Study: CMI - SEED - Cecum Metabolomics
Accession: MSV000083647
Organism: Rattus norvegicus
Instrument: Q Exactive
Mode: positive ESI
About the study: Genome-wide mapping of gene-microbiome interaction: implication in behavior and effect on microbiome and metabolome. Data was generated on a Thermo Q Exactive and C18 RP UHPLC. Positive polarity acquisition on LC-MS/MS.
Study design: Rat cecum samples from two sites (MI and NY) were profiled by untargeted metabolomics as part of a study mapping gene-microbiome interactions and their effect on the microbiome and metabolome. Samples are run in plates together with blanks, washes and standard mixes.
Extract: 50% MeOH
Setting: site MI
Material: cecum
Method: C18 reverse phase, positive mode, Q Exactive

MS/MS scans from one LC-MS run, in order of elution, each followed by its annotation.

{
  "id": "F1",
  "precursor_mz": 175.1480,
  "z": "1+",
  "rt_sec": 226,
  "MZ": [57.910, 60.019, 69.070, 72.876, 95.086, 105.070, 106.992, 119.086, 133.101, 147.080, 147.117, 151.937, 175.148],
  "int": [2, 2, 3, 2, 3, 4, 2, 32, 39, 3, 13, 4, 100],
  "ion": ["", "", "C5H9+", "", "C7H11+ (C6H8 lost)", "C8H9+ (C5H10 lost)", "", "C9H11+ (C4H8 lost)", "C10H13+ (C3H6 lost)", "", "C11H15+ (C2H4 lost)", "", "C13H19+ (precursor)"]
}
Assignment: Ion formula C13H19+; adduct and structure open. Estimated probability 1.00.
Candidates for C13H20O [M+H-H2O]+, with the chance of each: 2,5,5-trimethyl-1,3,6,7-tetrahydronaphthalen-2-ol, CC1(O)CC=C2C(=CCCC2(C)C)C1: 12% | CC1=CC2=CC(O)CC(C)(C)C2CC1 (in silico): 3% | none of these: 85%

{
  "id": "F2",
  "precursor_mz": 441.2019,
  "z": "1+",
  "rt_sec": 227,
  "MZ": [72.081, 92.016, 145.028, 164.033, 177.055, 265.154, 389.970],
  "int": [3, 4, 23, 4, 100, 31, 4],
  "ion": ["", "", "C9H5O2+", "", "C10H9O3+ feruloyl acylium", "C14H21N2O3+ (piece *NCCCCNC(=O)C=Cc1ccc(O)c(OC)c1)", ""]
}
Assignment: C24H28N2O6, seen as [M+H]+; assigned to Diferuloyl putrescine, COc1cc(C=CC(=O)NCCCCNC(=O)C=Cc2ccc(O)c(OC)c2)ccc1O. Estimated probability 0.94.
Candidates for C24H28N2O6 [M+H]+, with the chance of each: Diferuloyl putrescine, COc1cc(C=CC(=O)NCCCCNC(=O)C=Cc2ccc(O)c(OC)c2)ccc1O: 94% | none of these: 6%

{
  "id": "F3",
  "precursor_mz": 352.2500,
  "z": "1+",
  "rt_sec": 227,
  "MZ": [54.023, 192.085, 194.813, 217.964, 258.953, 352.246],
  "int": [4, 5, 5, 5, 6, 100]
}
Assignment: Not annotated.

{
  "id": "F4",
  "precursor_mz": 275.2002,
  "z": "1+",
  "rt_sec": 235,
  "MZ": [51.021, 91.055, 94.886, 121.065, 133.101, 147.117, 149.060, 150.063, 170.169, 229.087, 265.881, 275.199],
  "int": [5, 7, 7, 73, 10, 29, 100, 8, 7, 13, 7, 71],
  "ion": ["", "C7H7+", "", "C8H9O+", "C10H13+", "C11H15+", "C9H9O2+", "", "", "", "", "C18H27O2+ (precursor)"]
}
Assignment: Ion formula C18H27O2+; adduct and structure open. Estimated probability 0.99.

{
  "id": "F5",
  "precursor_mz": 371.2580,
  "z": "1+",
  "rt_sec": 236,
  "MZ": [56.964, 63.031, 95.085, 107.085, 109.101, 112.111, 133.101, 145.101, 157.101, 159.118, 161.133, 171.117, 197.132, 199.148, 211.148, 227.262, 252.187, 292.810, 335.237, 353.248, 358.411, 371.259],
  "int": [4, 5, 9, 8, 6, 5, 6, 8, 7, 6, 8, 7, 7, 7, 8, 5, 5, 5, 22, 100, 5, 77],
  "ion": ["", "", "C7H11+", "C8H11+", "C8H13+", "", "C10H13+", "C11H13+", "C12H13+", "C12H15+", "C12H17+", "C13H15+", "C15H17+", "C15H19+", "C16H19+", "", "", "", "C24H31O+ (2 H2O lost)", "C24H33O2+ (H2O lost)", "", "C24H35O3+ (precursor)"]
}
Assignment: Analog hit: 12-Ketolithocholic acid | CC(CCC(=O)O)C1CCC2C3CCC4CC(O)CCC4(C)C3CC(=O)C12C | [M+H-H2O]+ | delta -2.0157 | -H2. 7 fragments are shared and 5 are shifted. Ion formula C24H35O3+. The formula is firmer than the structure.

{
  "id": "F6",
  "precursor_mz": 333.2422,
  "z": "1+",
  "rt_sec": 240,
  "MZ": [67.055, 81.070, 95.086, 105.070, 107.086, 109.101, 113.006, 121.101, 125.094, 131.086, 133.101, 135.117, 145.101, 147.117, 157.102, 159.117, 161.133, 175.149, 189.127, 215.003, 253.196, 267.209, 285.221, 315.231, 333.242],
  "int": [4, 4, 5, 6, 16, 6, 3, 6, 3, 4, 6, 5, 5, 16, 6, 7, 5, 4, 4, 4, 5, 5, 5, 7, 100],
  "ion": ["C5H7+", "C6H9+", "C7H11+", "C8H9+", "C8H11+", "C8H13+", "", "C9H13+", "", "C10H11+", "C10H13+", "C10H15+", "C11H13+", "C11H15+", "C12H13+", "C12H15+", "C12H17+", "C13H19+", "C13H17O+", "", "C19H25+ (C2H8O3 lost)", "", "C20H29O+ (CH4O2 lost)", "C21H31O2+ (H2O lost)", "C21H33O3+ (precursor)"]
}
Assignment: Ion formula C21H33O3+; adduct and structure open. Estimated probability 1.00.

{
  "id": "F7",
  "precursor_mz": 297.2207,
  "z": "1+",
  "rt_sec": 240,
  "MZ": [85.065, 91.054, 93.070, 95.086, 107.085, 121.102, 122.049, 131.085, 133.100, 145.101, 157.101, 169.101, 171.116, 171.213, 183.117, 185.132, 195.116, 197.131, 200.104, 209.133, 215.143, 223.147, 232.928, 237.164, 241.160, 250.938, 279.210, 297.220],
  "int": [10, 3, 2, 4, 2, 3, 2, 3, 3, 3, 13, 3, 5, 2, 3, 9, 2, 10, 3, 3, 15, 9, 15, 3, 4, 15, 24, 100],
  "ion": ["C5H9O+", "C7H7+", "C7H9+", "C7H11+", "C8H11+", "C9H13+", "", "C10H11+", "C10H13+", "C11H13+", "C12H13+", "C13H13+", "C13H15+", "", "C14H15+", "C14H17+", "C15H15+", "", "", "C16H17+ (C5H12O lost)", "C15H19O+ (C6H10 lost)", "C17H19+ (C4H10O lost)", "", "C18H21+ (C3H8O lost)", "", "", "C21H27+ (H2O lost)", "C21H29O+ (precursor)"]
}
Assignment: Ion formula C21H29O+; adduct and structure open. Class: Steroids and steroid derivatives. Possibly formed in the source. Estimated probability 0.99.

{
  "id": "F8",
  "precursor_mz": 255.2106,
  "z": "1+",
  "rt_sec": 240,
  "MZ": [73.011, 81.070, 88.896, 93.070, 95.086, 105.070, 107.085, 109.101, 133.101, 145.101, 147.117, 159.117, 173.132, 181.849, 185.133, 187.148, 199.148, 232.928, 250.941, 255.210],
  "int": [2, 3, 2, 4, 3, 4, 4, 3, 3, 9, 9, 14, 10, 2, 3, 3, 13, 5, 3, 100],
  "ion": ["", "C6H9+", "", "C7H9+", "C7H11+", "C8H9+", "C8H11+", "C8H13+", "C10H13+", "C11H13+", "C11H15+", "C12H15+ (C7H12 lost)", "C13H17+ (C6H10 lost)", "", "C14H17+ (C5H10 lost)", "C14H19+ (C5H8 lost)", "C15H19+ (C4H8 lost)", "", "", "C19H27+ (precursor)"]
}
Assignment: Ion formula C19H27+; adduct and structure open. Estimated probability 1.00.

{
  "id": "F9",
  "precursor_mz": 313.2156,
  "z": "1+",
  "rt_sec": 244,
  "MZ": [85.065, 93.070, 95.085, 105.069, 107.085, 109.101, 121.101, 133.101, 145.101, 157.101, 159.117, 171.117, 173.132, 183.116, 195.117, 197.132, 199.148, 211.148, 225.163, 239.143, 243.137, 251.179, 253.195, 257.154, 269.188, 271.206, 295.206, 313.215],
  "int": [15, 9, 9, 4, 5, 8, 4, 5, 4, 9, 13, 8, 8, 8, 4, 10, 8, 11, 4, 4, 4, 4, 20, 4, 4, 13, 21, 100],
  "ion": ["C5H9O+", "C7H9+", "C7H11+", "C8H9+", "C8H11+", "C8H13+", "C9H13+", "C10H13+", "C11H13+", "C12H13+", "C12H15+", "C13H15+", "C13H17+", "C14H15+", "C15H15+", "C15H17+", "C15H19+", "C16H19+", "C17H21+ (C4H8O2 lost)", "C17H19O+ (C4H10O lost)", "C16H19O2+ (C5H10 lost)", "C19H23+ (C2H6O2 lost)", "C19H25+ (C2H4O2 lost)", "C17H21O2+ (C4H8 lost)", "", "C19H27O+ (C2H2O lost)", "C21H27O+ (H2O lost)", "C21H29O2+ (precursor)"]
}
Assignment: Ion formula C21H29O2+; adduct and structure open. Estimated probability 1.00.

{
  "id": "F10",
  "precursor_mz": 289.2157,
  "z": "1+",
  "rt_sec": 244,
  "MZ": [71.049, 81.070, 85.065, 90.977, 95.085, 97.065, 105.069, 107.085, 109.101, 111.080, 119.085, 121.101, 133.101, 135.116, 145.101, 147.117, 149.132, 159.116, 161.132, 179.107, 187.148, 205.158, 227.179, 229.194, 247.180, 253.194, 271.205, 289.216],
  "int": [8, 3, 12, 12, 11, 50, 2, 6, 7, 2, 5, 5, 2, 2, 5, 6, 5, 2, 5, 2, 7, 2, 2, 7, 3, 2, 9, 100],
  "ion": ["C4H7O+", "C6H9+", "C5H9O+", "", "C7H11+", "C6H9O+", "C8H9+", "C8H11+", "C8H13+", "", "C9H11+", "C9H13+", "C10H13+", "", "C11H13+", "C11H15+", "C11H17+", "C12H15+", "C12H17+", "C11H15O2+", "C14H19+", "", "C17H23+ (C2H6O2 lost)", "C17H25+ (C2H4O2 lost)", "", "", "C19H27O+ (H2O lost)", "C19H29O2+ (precursor)"]
}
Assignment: Ion formula C19H29O2+; adduct and structure open. Estimated probability 1.00.

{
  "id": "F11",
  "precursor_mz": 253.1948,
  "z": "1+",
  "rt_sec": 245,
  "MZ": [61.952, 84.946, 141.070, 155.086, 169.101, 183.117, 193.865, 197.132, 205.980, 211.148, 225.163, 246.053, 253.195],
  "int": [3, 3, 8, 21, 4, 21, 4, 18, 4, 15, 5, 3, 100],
  "ion": ["", "", "C11H9+", "C12H11+ (C7H14 lost)", "C13H13+ (C6H12 lost)", "C14H15+ (C5H10 lost)", "", "C15H17+ (C4H8 lost)", "", "C16H19+ (C3H6 lost)", "", "", "C19H25+ (precursor)"]
}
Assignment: Ion formula C19H25+; adduct and structure open. Estimated probability 1.00.

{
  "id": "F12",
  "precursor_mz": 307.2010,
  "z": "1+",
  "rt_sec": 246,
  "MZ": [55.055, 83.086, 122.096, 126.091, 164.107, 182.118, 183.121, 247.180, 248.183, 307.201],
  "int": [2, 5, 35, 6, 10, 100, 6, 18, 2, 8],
  "ion": ["", "C6H11+", "C8H12N+", "C7H12NO+", "C10H14NO+", "C10H16NO2+", "", "C15H23N2O+ (C2H4O2 lost)", "", "C17H27N2O3+ (precursor)"]
}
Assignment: Best ion formula, uncertain: C17H27N2O3+. Estimated probability 0.51.

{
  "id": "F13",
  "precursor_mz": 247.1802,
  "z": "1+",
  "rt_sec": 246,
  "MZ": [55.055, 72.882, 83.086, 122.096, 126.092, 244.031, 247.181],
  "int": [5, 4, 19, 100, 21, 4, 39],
  "ion": ["C4H7+", "", "C6H11+", "C8H12N+", "C7H12NO+", "", "C15H23N2O+ (precursor)"]
}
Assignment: Ion formula C15H23N2O+; adduct and structure open. Estimated probability 0.98.

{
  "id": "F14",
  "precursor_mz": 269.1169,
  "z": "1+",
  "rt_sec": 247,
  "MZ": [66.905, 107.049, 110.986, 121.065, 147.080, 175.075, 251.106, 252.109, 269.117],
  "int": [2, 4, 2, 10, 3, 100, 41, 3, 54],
  "ion": ["", "", "", "C8H9O+", "", "C11H11O2+ (C6H6O lost)", "C17H15O2+ (H2O lost)", "", "C17H17O3+ (precursor)"]
}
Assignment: Ion formula C17H17O3+; adduct and structure open. Estimated probability 1.00.

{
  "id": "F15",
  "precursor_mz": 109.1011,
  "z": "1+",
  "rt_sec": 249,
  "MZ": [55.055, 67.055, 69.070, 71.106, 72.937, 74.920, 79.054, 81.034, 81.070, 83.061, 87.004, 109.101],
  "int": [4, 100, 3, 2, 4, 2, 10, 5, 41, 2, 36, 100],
  "ion": ["C4H7+ (C4H6 lost)", "C5H7+ (C3H6 lost)", "", "", "", "", "C6H7+ (C2H6 lost)", "", "C6H9+ (C2H4 lost)", "", "", "C8H13+ (precursor)"]
}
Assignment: Ion formula C8H13+; adduct and structure open. Estimated probability 1.00.

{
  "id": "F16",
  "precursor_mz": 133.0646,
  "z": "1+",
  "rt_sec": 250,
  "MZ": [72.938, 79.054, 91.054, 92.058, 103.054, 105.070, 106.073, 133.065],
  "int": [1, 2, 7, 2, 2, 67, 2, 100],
  "ion": ["", "", "C7H7+ (C2H2O lost)", "", "", "C8H9+ (CO lost)", "", "C9H9O+ (precursor)"]
}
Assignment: Ion formula C9H9O+; adduct and structure open. Estimated probability 1.00.

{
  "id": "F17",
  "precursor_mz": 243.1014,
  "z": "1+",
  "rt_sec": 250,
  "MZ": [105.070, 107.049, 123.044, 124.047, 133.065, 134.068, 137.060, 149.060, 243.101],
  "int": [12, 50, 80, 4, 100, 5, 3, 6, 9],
  "ion": ["C8H9+", "C7H7O+ hydroxybenzyl", "C7H7O2+", "", "C9H9O+", "", "C8H9O2+", "C9H9O2+ (piece *C1COc2cc(O)ccc2C1)", "C15H15O3+ (precursor)"]
}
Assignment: Neutral formula C15H14O3 ([M+H]+); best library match Equol, SMILES Oc1ccc(C2COc3cc(O)ccc3C2)cc1.

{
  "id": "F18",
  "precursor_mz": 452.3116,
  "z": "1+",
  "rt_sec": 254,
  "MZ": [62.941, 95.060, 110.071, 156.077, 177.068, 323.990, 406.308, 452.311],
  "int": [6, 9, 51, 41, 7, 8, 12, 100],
  "ion": ["", "C5H7N2+", "C5H8N3+", "C6H10N3O2+", "", "", "", "C24H42N3O5+ (precursor)"]
}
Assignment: Likely formula C24H41N3O5 ([M+H]+, ion C24H42N3O5+). Estimated probability 0.92.
Candidates for C24H41N3O5 [M+H]+, with the chance of each: O=C(O)CCCCCCCCCCCCCCCCC(=O)NC(Cc1cnc[nH]1)C(=O)O (in silico): 12% | O=C(CCCCCCCC1OC1CCCCCCCCO)NC(Cc1cnc[nH]1)C(=O)O (in silico): 4% | none of these: 84%

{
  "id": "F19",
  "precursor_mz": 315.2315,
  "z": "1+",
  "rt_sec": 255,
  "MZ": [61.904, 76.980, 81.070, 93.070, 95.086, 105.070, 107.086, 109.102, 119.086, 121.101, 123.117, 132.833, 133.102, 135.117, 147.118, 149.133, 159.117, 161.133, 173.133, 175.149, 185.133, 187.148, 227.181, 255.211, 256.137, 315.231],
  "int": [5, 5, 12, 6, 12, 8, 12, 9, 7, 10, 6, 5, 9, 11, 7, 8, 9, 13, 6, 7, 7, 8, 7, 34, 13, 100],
  "ion": ["", "", "C6H9+", "C7H9+", "C7H11+", "C8H9+", "C8H11+", "C8H13+", "C9H11+", "C9H13+", "C9H15+", "", "C10H13+", "C10H15+", "C11H15+", "C11H17+", "C12H15+", "C12H17+", "C13H17+", "C13H19+", "C14H17+", "C14H19+", "", "C19H27+ (C2H4O2 lost)", "", "C21H31O2+ (precursor)"]
}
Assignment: Ion formula C21H31O2+; adduct and structure open. Estimated probability 1.00.

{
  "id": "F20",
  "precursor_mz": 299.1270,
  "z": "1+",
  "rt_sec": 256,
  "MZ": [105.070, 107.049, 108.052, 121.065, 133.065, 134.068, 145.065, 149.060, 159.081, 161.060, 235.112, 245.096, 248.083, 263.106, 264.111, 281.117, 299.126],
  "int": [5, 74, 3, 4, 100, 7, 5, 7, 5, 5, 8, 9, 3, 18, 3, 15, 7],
  "ion": ["C8H9+", "C7H7O+ (piece *Cc1cccc(O)c1)", "", "C8H9O+", "C9H9O+", "", "C10H9O+", "C9H9O2+", "C11H11O+", "C10H9O2+", "C17H15O+ (CH2O2 + H2O lost)", "C18H13O+ (3 H2O lost)", "", "C18H15O2+ (2 H2O lost)", "", "C18H17O3+ (H2O lost)", "C18H19O4+ (precursor)"]
}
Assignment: [M+H]+ of Enterolactone (C18H18O4); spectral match. O=C1OCC(Cc2cccc(O)c2)C1Cc1cccc(O)c1

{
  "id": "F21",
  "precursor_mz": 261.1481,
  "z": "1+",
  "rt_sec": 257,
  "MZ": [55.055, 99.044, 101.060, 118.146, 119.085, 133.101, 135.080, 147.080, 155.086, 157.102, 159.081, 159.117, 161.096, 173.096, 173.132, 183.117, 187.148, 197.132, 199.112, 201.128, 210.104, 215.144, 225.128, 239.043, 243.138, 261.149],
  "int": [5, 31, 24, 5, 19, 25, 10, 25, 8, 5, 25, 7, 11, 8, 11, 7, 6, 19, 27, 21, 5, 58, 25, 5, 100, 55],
  "ion": ["C4H7+", "C5H7O2+", "C5H9O2+", "", "C9H11+", "C10H13+", "C9H11O+", "C10H11O+", "C12H11+", "C12H13+", "C11H11O+", "C12H15+", "C11H13O+", "C12H13O+ (C4H8O2 lost)", "C13H17+ (C3H4O3 lost)", "C14H15+ (C2H6O3 lost)", "C14H19+ (C2H2O3 lost)", "C15H17+ (CH2O2 + H2O lost)", "C14H15O+ (C2H6O2 lost)", "C14H17O+ (C2H4O2 lost)", "", "C15H19O+ (CH2O2 lost)", "C16H17O+ (2 H2O lost)", "", "C16H19O2+ (H2O lost)", "C16H21O3+ (precursor)"]
}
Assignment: Likely formula C16H20O3 ([M+H]+, ion C16H21O3+). Estimated probability 0.79.
Candidates, with the chance of each: CC(O)C=CC1C=CC(=O)C1=CCCCCCC(=O)O as [M+H-H2O]+: 7% | CC=CCC1C=CC(=O)C1=CCC1CCCC(=O)O1 as [M+H]+: 5% | none of these: 88%

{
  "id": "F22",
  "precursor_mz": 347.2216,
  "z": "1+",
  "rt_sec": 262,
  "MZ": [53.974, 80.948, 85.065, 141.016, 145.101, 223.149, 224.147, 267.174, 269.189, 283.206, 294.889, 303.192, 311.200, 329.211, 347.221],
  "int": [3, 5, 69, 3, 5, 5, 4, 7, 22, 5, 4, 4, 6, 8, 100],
  "ion": ["", "", "C5H9O+", "", "C11H13+", "", "", "C19H23O+ (C2H8O3 lost)", "C19H25O+ (C2H6O3 lost)", "C20H27O+ (CH2O2 + H2O lost)", "", "", "C21H27O2+ (2 H2O lost)", "C21H29O3+ (H2O lost)", "C21H31O4+ (precursor)"]
}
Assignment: Likely formula C21H30O4 ([M+H]+, ion C21H31O4+). Class: Steroids and steroid derivatives. Estimated probability 0.94.
Candidates for C21H30O4 [M+H]+, with the chance of each: CC(=O)C1CCC2C3=CC(=O)C4CC(O)CCC4(C)C3C(O)CC12C: 11% | CC(=O)C1CCC2C3=CC(=O)C4CC(O)C(O)CC4(C)C3CCC12C: 6% | CC(=O)C1CCC2C3C(=O)C=C4CC(O)CCC4(C)C3C(O)CC12C: 5% | CC(=O)C1CCC2C3CC(O)C4=CC(=O)CC(O)C4(C)C3CCC12C: 4% | none of these: 74%
